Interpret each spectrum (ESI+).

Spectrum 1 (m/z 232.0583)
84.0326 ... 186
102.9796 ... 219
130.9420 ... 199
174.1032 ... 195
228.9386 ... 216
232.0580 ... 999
Not annotated. Elutes at 28.5 min. Collision energy 23.

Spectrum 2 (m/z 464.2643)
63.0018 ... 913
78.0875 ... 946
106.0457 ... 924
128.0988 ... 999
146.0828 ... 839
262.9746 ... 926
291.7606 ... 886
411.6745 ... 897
Unknown. Elutes at 28.5 min. Collision energy 23.

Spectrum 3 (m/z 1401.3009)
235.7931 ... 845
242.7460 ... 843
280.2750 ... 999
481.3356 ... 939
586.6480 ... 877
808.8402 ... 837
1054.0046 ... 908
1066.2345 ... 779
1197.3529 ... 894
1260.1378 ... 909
Not annotated. Elutes at 28.6 min. Collision energy 23.

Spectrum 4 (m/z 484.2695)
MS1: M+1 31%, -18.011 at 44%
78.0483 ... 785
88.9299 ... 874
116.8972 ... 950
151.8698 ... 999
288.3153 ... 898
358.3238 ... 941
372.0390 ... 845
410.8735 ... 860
Not annotated. Elutes at 28.6 min. Collision energy 23.

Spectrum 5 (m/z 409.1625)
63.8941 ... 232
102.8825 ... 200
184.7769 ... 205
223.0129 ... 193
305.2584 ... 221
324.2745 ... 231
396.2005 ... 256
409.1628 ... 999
Unassigned. Elutes at 28.8 min. Collision energy 23.

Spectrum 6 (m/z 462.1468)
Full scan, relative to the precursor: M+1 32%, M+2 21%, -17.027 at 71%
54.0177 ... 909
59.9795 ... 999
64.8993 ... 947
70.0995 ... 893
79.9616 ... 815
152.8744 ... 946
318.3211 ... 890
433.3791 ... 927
No annotation. Elutes at 29.0 min. Collision energy 23.

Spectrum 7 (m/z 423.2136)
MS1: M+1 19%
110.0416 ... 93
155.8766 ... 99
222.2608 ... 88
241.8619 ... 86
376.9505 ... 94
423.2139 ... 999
No confident match or formula. Elutes at 29.1 min. Collision energy 23.

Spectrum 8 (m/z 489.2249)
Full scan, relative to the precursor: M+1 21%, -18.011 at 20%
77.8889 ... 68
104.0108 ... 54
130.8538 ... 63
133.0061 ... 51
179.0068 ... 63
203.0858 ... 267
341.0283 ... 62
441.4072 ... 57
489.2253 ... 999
No annotation. Elutes at 29.1 min. Collision energy 23.

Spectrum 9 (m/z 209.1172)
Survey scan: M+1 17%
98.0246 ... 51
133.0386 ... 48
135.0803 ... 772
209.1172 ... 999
Ion formula C12H17O3+; adduct and structure open. Elutes at 29.3 min. Collision energy 23.

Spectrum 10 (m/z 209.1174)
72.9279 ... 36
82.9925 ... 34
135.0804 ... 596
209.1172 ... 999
Ion formula C12H17O3+; adduct and structure open. Elutes at 29.4 min. Collision energy 23.
Ranked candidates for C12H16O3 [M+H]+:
- ethyl 2-(4-methoxyphenyl)propanoate, CCOC(=O)C(C)c1ccc(OC)cc1: 0.10
- other: 0.90

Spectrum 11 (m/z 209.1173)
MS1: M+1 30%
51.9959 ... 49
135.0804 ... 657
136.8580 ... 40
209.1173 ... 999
Ion formula C12H17O3+; adduct and structure open. Elutes at 29.6 min. Collision energy 23.

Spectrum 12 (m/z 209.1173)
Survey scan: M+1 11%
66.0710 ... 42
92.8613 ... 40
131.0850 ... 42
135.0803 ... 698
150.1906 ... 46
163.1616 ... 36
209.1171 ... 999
Ion formula C12H17O3+; adduct and structure open. Elutes at 29.8 min. Collision energy 23.

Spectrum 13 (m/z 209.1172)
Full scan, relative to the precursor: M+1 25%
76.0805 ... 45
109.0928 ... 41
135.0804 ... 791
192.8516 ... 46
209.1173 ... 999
Ion formula C12H17O3+; adduct and structure open. Elutes at 30.0 min. Collision energy 23.

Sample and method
Organism or sample type: Homo sapiens
Instrument: Thermo Orbitrap Exploris 240
Strain: HFF-hTERT fibroblasts
Treatment: HCMV infection (TB40/E-GFP)
Time: 72 hours post infection
Material: cultured fibroblast cells
Sample: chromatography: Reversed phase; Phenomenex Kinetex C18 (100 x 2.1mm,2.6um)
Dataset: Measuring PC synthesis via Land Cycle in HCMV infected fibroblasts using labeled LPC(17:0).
